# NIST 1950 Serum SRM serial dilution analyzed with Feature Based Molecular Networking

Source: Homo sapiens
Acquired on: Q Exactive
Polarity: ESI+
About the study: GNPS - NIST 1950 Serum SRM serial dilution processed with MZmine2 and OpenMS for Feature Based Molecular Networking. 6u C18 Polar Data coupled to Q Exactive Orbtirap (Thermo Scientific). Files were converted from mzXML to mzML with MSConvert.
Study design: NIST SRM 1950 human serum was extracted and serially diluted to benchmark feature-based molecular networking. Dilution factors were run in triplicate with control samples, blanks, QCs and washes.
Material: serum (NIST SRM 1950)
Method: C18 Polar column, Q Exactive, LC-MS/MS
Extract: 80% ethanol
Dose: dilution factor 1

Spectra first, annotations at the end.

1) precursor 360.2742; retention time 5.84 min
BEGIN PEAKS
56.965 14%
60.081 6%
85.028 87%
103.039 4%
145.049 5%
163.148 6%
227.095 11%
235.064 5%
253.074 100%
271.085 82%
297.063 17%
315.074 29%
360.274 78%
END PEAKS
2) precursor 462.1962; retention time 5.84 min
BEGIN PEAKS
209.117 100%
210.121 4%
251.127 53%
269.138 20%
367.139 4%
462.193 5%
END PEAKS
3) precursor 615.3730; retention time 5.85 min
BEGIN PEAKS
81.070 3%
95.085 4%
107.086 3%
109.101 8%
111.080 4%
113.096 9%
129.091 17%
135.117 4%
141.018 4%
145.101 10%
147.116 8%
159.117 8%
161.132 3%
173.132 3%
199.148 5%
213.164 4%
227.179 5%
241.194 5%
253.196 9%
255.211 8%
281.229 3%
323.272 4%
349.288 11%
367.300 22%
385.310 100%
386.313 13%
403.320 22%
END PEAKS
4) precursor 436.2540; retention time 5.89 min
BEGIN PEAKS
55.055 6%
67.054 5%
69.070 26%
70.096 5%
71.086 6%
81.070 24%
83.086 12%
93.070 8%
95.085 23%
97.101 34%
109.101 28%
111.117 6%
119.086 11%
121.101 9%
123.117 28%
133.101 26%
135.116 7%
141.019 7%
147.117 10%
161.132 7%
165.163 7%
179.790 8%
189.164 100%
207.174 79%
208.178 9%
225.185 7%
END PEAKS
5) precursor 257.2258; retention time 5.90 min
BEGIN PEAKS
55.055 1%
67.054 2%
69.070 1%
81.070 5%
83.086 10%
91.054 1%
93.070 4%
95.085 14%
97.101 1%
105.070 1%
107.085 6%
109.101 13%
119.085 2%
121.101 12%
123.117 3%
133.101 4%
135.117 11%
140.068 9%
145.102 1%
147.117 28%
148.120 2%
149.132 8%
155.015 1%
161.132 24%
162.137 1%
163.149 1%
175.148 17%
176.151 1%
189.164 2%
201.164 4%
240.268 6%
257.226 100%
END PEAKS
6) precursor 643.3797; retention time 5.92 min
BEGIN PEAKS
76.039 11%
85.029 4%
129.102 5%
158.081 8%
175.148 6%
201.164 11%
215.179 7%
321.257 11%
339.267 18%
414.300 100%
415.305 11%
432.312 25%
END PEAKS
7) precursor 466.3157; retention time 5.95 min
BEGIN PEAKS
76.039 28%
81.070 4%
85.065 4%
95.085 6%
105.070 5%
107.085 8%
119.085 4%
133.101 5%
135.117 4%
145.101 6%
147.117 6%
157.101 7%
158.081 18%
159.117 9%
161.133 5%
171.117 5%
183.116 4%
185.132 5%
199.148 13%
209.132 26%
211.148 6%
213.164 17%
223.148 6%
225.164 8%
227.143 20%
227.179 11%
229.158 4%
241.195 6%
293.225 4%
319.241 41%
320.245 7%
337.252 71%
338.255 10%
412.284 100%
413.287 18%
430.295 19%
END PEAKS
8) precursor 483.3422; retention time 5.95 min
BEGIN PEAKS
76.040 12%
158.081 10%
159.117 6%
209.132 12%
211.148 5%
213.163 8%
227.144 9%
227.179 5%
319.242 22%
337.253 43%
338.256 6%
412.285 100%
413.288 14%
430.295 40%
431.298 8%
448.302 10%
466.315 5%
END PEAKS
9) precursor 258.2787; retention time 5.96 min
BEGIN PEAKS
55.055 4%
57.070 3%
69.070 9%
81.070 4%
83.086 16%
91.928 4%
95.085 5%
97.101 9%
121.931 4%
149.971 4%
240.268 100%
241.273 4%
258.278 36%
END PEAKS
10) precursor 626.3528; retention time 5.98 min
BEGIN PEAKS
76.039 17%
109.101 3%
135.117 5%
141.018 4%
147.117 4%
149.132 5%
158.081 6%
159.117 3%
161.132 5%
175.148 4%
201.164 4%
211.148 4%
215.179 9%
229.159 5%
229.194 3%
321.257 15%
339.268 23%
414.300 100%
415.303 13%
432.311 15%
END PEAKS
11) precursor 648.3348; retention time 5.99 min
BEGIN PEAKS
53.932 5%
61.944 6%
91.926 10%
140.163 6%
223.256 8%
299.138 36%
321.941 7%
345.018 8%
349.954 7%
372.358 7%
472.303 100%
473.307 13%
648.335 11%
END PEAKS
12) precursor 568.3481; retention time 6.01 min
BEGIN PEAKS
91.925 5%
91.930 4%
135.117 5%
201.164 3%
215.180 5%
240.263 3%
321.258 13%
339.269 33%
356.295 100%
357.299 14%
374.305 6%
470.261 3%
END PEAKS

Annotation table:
1 (360.2742): Lipid: CAR 12:0;O (C19H37NO5, [M+H]+).
Annotated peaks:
360.274 C19H38NO5+ precursor
163.148 C12H19+
145.049 C6H9O4+
85.028 C4H5O2+
60.081 C3H10N+
2 (462.1962): C20H32NO11+; most likely C20H28O11 as [M+NH4]+. No structure assigned. Estimated probability 0.98.
Annotated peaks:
462.193 C20H32NO11+ precursor
269.138 C14H21O5+
251.127 C14H19O4+
209.117 C12H17O3+
3 (615.3730): C32H55O11+; most likely C32H54O11 as [M+H]+. No structure assigned. Estimated probability 0.92.
Annotated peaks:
403.320 C26H43O3+
385.310 C26H41O2+
255.211 C19H27+
253.196 C19H25+
241.194 C18H25+
227.179 C17H23+
213.164 C16H21+
199.148 C15H19+
159.117 C12H15+
147.116 C11H15+
145.101 C11H13+
141.018 C6H5O4+
135.117 C10H15+
129.091 C7H13O2+
113.096 C7H13O+
109.101 C8H13+
4 (436.2540): C20H38NO9+; most likely C20H34O9 as [M+NH4]+. No structure assigned.
Annotated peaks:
225.185 C14H25O2+
207.174 C14H23O+
189.164 C14H21+
165.163 C12H21+
161.132 C12H17+
147.117 C11H15+
141.019 C6H5O4+
135.116 C10H15+
133.101 C10H13+
123.117 C9H15+
121.101 C9H13+
119.086 C9H11+
111.117 C8H15+
109.101 C8H13+
97.101 C7H13+
95.085 C7H11+
93.070 C7H9+
83.086 C6H11+
81.070 C6H9+
71.086 C5H11+
69.070 C5H9+
67.054 C5H7+
55.055 C4H7+
5 (257.2258): Composition C19H29+; not identified further. Class: Steroids and steroid derivatives. Estimated probability 1.00.
Annotated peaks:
257.226 C19H29+ precursor
201.164 C15H21+
189.164 C14H21+
175.148 C13H19+
163.149 C12H19+
161.132 C12H17+
149.132 C11H17+
147.117 C11H15+
135.117 C10H15+
133.101 C10H13+
123.117 C9H15+
121.101 C9H13+
119.085 C9H11+
109.101 C8H13+
107.085 C8H11+
105.070 C8H9+
97.101 C7H13+
95.085 C7H11+
93.070 C7H9+
83.086 C6H11+
81.070 C6H9+
69.070 C5H9+
67.054 C5H7+
Chance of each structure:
0.17 Androstane-3,17-diol, CC12CCC3C(CCC4CC(O)CCC43C)C1CCC2O as [M+H-2H2O]+
0.09 CC12CCCC1C1CC=C3CC(O)CCC3(C)C1CC2 as [M+H-H2O]+
0.09 CC12CCCC=C1CCC1C2CCC2(C)C(O)CCC12 as [M+H-H2O]+
0.65 something else
6 (643.3797): C32H55N2O11+; most likely C32H51NO11 as [M+NH4]+. No structure assigned.
Annotated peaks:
432.312 C26H42NO4+
414.300 C26H40NO3+
339.267 C24H35O+
321.257 C24H33+
215.179 C16H23+
201.164 C15H21+
175.148 C13H19+
158.081 C7H12NO3+
129.102 C6H13N2O+
85.029 C4H5O2+
76.039 C2H6NO2+
Chance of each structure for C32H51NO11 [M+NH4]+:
0.30 Glycochenodeoxycholic acid 3-glucuronide, CC(CCC(=O)NCC(=O)O)C1CCC2C3C(O)CC4CC(OC5OC(C(=O)O)C(O)C(O)C5O)CCC4(C)C3CCC12C
0.70 something else
7 (466.3157): [M+H]+ of glycocholic acid (C26H43NO6); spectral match. CC(CCC(=O)NCC(=O)O)C1CCC2C3C(O)CC4CC(O)CCC4(C)C3CC(O)C12C.
Annotated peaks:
430.295 C26H40NO4+
412.284 C26H38NO3+
337.252 C24H33O+
319.241 C24H31+
241.195 C18H25+
227.179 C17H23+
227.143 C16H19O+
225.164 C17H21+
223.148 C17H19+
213.164 C16H21+
211.148 C16H19+
209.132 C16H17+
199.148 C15H19+
185.132 C14H17+
183.116 C14H15+
171.117 C13H15+
161.133 C12H17+
159.117 C12H15+
158.081 C7H12NO3+
157.101 C12H13+
147.117 C11H15+
145.101 C11H13+
135.117 C10H15+
133.101 C10H13+
119.085 C9H11+
107.085 C8H11+
105.070 C8H9+
95.085 C7H11+
81.070 C6H9+
76.039 C2H6NO2+
8 (483.3422): [M+NH4]+ of C26H43NO6. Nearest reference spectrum glycocholic acid, OC1CC2C(C(O)CC3CC(O)CCC32C)C2CCC(C(C)CCC(=O)NCC(=O)O)C12C; the fit is partial, so an isomer is as likely.
Annotated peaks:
430.295 C26H40NO4+
412.285 C26H38NO3+
337.253 C24H33O+
319.242 C24H31+
227.179 C17H23+
213.163 C16H21+
211.148 C16H19+
209.132 C16H17+
159.117 C12H15+
158.081 C7H12NO3+
76.040 C2H6NO2+
9 (258.2787): C16H36NO+; most likely C16H35NO as [M+H]+. No structure assigned. Estimated probability 0.97.
Annotated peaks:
258.278 C16H36NO+ precursor
240.268 C16H34N+
97.101 C7H13+
95.085 C7H11+
83.086 C6H11+
81.070 C6H9+
69.070 C5H9+
55.055 C4H7+
Chance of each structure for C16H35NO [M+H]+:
0.22 1-aminohexadecan-2-ol, CCCCCCCCCCCCCCC(O)CN
0.03 CCCCCCCCCCCCC(O)CCCN (in silico)
0.75 something else
10 (626.3528): C32H52NO11+; most likely C32H51NO11 as [M+H]+. No structure assigned. Class: Steroids and steroid derivatives.
Annotated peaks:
432.311 C26H42NO4+
414.300 C26H40NO3+
339.268 C24H35O+
321.257 C24H33+
229.159 C16H21O+
215.179 C16H23+
211.148 C16H19+
201.164 C15H21+
161.132 C12H17+
158.081 C7H12NO3+
149.132 C11H17+
135.117 C10H15+
76.039 C2H6NO2+
Chance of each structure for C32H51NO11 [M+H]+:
0.17 Glycochenodeoxycholic acid 3-glucuronide, CC(CCC(=O)NCC(=O)O)C1CCC2C3C(O)CC4CC(OC5OC(C(=O)O)C(O)C(O)C5O)CCC4(C)C3CCC12C
0.12 CC(CCC(=O)NCC(=O)O)C1CCC2C3CCC4CC(OC5OC(C(=O)O)C(O)C(O)C5O)CCC4(C)C3CC(O)C12C (in silico)
0.71 something else
11 (648.3348): C32H51NNaO11+; most likely C32H51NO11 as [M+Na]+. No structure assigned. Another ion of the same compound would help confirm this. Estimated probability 0.91.
Annotated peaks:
648.335 C32H51NNaO11+ precursor
472.303 C26H43NNaO5+
12 (568.3481): C30H50NO9+; most likely C30H49NO9 as [M+H]+. No structure assigned.
Annotated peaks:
374.305 C24H40NO2+
356.295 C24H38NO+
339.269 C24H35O+
215.180 C16H23+
135.117 C10H15+
Chance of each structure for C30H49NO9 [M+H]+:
0.20 CC(CCC(N)=O)C1CCC2C3CCC4CC(OC5OC(C(=O)O)C(O)C(O)C5O)CCC4(C)C3CC(O)C12C (in silico)
0.80 something else
